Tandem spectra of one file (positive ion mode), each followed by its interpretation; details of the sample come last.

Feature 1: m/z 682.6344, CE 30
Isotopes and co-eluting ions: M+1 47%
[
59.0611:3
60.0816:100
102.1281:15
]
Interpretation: Ion formula probably C42H84NO5+. Estimated probability 0.51. Observed at 24.5 min.

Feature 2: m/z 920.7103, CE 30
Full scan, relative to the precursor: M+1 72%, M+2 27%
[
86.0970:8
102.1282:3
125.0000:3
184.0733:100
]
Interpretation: Likely formula C54H98NO8P ([M+H]+, ion C54H99NO8P+). Likely class: Glycerophospholipids. Estimated probability 0.99. Observed at 24.6 min.
Peaks:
- 86.0970 C5H12N+
- 184.0733 C5H15NO4P+

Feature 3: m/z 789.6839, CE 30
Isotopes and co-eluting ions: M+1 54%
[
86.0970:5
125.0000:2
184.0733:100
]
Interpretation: Likely formula C45H93N2O6P ([M+H]+, ion C45H94N2O6P+). Likely class: Sphingolipids. Estimated probability 0.97. Observed at 24.7 min.
Peaks:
- 86.0970 C5H12N+
- 184.0733 C5H15NO4P+

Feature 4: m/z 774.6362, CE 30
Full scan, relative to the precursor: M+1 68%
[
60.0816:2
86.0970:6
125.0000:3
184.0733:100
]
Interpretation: ether phosphatidylcholine; PC O-36:1; C44H88NO7P; [M+H]+. Observed at 24.6 min.
Peaks:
- 86.0970 C5H12N+
- 184.0733 C5H15NO4P+

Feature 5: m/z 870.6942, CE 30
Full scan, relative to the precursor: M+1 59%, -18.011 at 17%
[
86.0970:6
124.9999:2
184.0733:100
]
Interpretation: Likely formula C50H96NO8P ([M+H]+, ion C50H97NO8P+). Likely class: Glycerophospholipids. Estimated probability 0.98. Observed at 24.8 min.
Peaks:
- 86.0970 C5H12N+
- 184.0733 C5H15NO4P+

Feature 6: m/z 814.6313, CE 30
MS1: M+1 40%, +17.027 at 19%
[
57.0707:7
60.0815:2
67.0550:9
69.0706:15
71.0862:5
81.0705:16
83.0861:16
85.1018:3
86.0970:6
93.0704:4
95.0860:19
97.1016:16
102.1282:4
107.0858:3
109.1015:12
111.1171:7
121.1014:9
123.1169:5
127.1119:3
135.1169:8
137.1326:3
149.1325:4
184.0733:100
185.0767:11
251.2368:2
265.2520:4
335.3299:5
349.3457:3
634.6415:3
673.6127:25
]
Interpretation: Composition C46H89NO8P+; not identified further. Likely class: Glycerophospholipids. Estimated probability 0.99. Observed at 24.5 min.
Peaks:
- 57.0707 C4H9+
- 67.0550 C5H7+
- 69.0706 C5H9+
- 71.0862 C5H11+
- 81.0705 C6H9+
- 83.0861 C6H11+
- 86.0970 C5H12N+
- 95.0860 C7H11+
- 97.1016 C7H13+
- 109.1015 C8H13+
- 111.1171 C8H15+
- 121.1014 C9H13+
- 123.1169 C9H15+
- 135.1169 C10H15+
- 184.0733 C5H15NO4P+
- 335.3299 C23H43O+
- 673.6127 C44H81O4+

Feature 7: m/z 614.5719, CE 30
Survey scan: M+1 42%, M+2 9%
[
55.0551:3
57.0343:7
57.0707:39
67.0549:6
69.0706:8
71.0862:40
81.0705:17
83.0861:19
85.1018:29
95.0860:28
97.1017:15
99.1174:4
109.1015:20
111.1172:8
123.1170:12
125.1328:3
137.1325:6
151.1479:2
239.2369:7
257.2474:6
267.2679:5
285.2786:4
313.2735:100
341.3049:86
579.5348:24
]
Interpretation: Lipid: DG 16:0_18:0 (C37H72O5, [M+NH4]+). Observed at 24.7 min.
Peaks:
- 57.0343 C3H5O+
- 57.0707 C4H9+
- 67.0549 C5H7+
- 69.0706 C5H9+
- 71.0862 C5H11+
- 81.0705 C6H9+
- 83.0861 C6H11+
- 85.1018 C6H13+
- 95.0860 C7H11+
- 97.1017 C7H13+
- 99.1174 C7H15+
- 109.1015 C8H13+
- 111.1172 C8H15+
- 123.1170 C9H15+
- 137.1325 C10H17+
- 239.2369 C16H31O+
- 257.2474 C16H33O2+
- 267.2679 C18H35O+
- 285.2786 C18H37O2+
- 313.2735 C19H37O3+
- 341.3049 C21H41O3+
- 579.5348 C37H71O4+ loss of H2O + NH3

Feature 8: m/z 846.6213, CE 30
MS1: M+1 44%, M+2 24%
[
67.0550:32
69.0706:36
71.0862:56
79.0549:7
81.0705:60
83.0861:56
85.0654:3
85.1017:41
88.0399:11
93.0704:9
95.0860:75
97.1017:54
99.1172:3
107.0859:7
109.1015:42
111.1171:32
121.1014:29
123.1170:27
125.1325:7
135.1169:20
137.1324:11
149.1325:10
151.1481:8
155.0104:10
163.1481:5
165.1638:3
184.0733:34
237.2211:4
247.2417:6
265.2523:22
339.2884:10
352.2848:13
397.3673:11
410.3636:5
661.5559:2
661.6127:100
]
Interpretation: PS 40:1, C46H88NO10P, [M+H]+; phosphatidylserine by its class-specific fragments. Sum composition; the individual chains are not resolved. Observed at 24.4 min.
Peaks:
- 67.0550 C5H7+
- 69.0706 C5H9+
- 71.0862 C5H11+
- 79.0549 C6H7+
- 81.0705 C6H9+
- 83.0861 C6H11+
- 85.1017 C6H13+
- 88.0399 C3H6NO2+
- 93.0704 C7H9+
- 95.0860 C7H11+
- 97.1017 C7H13+
- 107.0859 C8H11+
- 109.1015 C8H13+
- 111.1171 C8H15+
- 121.1014 C9H13+
- 123.1170 C9H15+
- 125.1325 C9H17+
- 135.1169 C10H15+
- 137.1324 C10H17+
- 149.1325 C11H17+
- 151.1481 C11H19+
- 155.0104 C3H8O5P+
- 163.1481 C12H19+
- 237.2211 C16H29O+
- 247.2417 C18H31+
- 265.2523 C18H33O+
- 339.2884 C21H39O3+
- 352.2848 C21H38NO3+
- 397.3673 C25H49O3+
- 410.3636 C25H48NO3+
- 661.6127 C43H81O4+

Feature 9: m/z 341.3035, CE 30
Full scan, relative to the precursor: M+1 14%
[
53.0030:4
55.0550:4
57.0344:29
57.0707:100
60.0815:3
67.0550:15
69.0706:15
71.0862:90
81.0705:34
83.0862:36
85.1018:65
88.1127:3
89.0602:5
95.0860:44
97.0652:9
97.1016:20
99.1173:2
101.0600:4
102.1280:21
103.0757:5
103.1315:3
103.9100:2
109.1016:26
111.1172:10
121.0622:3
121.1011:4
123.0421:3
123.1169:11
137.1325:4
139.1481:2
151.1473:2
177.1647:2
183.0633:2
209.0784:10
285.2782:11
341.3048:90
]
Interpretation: Composition C21H41O3+; not identified further. Likely class: Glycerolipids. Possibly formed in the source. Estimated probability 1.00. Observed at 24.7 min.
Peaks:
- 55.0550 C4H7+
- 57.0344 C3H5O+
- 57.0707 C4H9+
- 67.0550 C5H7+
- 69.0706 C5H9+
- 71.0862 C5H11+
- 81.0705 C6H9+
- 83.0862 C6H11+
- 85.1018 C6H13+
- 95.0860 C7H11+
- 97.0652 C6H9O+
- 97.1016 C7H13+
- 103.0757 C5H11O2+
- 109.1016 C8H13+
- 111.1172 C8H15+
- 123.1169 C9H15+
- 137.1325 C10H17+
- 285.2782 C18H37O2+ loss of C3H4O
- 341.3048 precursor

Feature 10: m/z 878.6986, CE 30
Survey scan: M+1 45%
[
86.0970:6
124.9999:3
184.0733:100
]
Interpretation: [M+H]+ of PC O-44:5, C52H96NO7P. Estimated probability 0.98. Observed at 24.5 min.
Peaks:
- 86.0970 C5H12N+
- 184.0733 C5H15NO4P+

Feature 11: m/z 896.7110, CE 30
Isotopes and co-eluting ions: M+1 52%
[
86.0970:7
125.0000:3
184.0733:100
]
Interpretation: PC 44:3, C52H98NO8P, [M+H]+; phosphatidylcholine by its class-specific fragments. Observed at 24.7 min.
Peaks:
- 86.0970 C5H12N+
- 184.0733 C5H15NO4P+

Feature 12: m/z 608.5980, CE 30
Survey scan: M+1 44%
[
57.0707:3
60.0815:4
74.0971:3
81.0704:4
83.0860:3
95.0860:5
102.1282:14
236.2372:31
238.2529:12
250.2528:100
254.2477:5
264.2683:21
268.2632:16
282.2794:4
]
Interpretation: Composition C39H78NO3+; not identified further. Likely class: Sphingolipids. Estimated probability 1.00. Observed at 24.4 min.
Peaks:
- 81.0704 C6H9+
- 95.0860 C7H11+
- 102.1282 C6H16N+
- 236.2372 C16H30N+
- 238.2529 C16H32N+
- 250.2528 C17H32N+
- 254.2477 C16H32NO+
- 264.2683 C18H34N+
- 268.2632 C17H34NO+

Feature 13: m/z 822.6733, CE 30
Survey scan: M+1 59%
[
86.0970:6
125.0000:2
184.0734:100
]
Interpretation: No confident match or formula. Observed at 24.6 min.

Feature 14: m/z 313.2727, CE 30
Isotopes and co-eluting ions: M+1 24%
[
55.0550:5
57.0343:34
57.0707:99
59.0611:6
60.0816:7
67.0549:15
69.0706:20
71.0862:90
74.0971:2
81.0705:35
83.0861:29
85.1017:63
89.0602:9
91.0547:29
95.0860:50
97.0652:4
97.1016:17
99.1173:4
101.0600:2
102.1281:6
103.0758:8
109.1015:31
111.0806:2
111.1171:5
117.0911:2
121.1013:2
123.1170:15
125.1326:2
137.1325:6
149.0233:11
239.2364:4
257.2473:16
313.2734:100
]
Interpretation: Composition C19H37O3+; not identified further. Likely class: Glycerolipids. Estimated probability 1.00. Observed at 24.5 min.
Peaks:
- 55.0550 C4H7+
- 57.0343 C3H5O+
- 57.0707 C4H9+
- 67.0549 C5H7+
- 69.0706 C5H9+
- 71.0862 C5H11+
- 81.0705 C6H9+
- 83.0861 C6H11+
- 85.1017 C6H13+
- 91.0547 C7H7+
- 95.0860 C7H11+
- 97.1016 C7H13+
- 99.1173 C7H15+
- 103.0758 C5H11O2+
- 109.1015 C8H13+
- 111.1171 C8H15+
- 123.1170 C9H15+
- 137.1325 C10H17+
- 239.2364 C16H31O+ loss of C3H6O2
- 257.2473 C16H33O2+ loss of C3H4O
- 313.2734 precursor

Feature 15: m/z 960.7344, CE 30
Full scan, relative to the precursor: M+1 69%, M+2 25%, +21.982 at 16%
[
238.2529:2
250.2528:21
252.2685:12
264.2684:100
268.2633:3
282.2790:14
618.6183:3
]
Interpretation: Likely formula C53H101NO13 ([M+H]+, ion C53H102NO13+). Likely class: Sphingolipids. Estimated probability 0.98. Observed at 24.7 min.
Peaks:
- 250.2528 C17H32N+
- 252.2685 C17H34N+
- 264.2684 C18H34N+
- 282.2790 C18H36NO+

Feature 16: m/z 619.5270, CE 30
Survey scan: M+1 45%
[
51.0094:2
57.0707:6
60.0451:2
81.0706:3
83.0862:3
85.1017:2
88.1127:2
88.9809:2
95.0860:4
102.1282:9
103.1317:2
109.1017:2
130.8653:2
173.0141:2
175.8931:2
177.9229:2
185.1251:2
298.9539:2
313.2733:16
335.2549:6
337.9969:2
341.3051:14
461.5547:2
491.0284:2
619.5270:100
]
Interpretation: Likely formula C37H72O5 ([M+Na]+, ion C37H72NaO5+). Likely class: Glycerolipids. Estimated probability 0.95. Observed at 24.6 min.
Peaks:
- 57.0707 C4H9+
- 81.0706 C6H9+
- 83.0862 C6H11+
- 85.1017 C6H13+
- 95.0860 C7H11+
- 109.1017 C8H13+
- 313.2733 C19H37O3+
- 335.2549 C19H36NaO3+
- 341.3051 C21H41O3+
- 619.5270 precursor

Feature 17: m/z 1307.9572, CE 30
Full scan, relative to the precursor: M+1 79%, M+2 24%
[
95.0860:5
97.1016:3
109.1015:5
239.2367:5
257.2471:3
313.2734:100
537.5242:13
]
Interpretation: No confident match or formula. Observed at 24.4 min.

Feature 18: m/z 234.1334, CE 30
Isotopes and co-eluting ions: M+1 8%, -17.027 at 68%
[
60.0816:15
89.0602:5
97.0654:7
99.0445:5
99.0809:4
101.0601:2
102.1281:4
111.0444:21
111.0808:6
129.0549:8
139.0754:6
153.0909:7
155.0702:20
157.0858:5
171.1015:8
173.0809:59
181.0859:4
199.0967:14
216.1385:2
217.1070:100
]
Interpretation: Composition C10H20NO5+; not identified further. Estimated probability 1.00. Observed at 24.6 min.
Peaks:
- 89.0602 C4H9O2+
- 97.0654 C6H9O+
- 99.0445 C5H7O2+
- 111.0444 C6H7O2+
- 111.0808 C7H11O+
- 129.0549 C6H9O3+
- 139.0754 C8H11O2+ loss of C2H9NO3
- 153.0909 C9H13O2+ loss of CH7NO3
- 155.0702 C8H11O3+ loss of C2H9NO2
- 157.0858 C8H13O3+ loss of C2H7NO2
- 171.1015 C9H15O3+ loss of CH5NO2
- 173.0809 C8H13O4+ loss of C2H7NO
- 199.0967 C10H15O4+ loss of H2O + NH3
- 217.1070 C10H17O5+ loss of NH3

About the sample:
Sample origin: Homo sapiens
Mass spectrometer: Thermo Q Exactive Orbitrap
Preparation in this study: Cells scraped, lipids extracted with methanol/MTBE/water, upper phase dried; reversed-phase C18 LC on Thermo Q Exactive Orbitrap with positive/negative polarity switching.
Strain: MiaPaCa-2
Extract: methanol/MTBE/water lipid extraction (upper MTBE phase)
Material: pancreatic cancer cells
Run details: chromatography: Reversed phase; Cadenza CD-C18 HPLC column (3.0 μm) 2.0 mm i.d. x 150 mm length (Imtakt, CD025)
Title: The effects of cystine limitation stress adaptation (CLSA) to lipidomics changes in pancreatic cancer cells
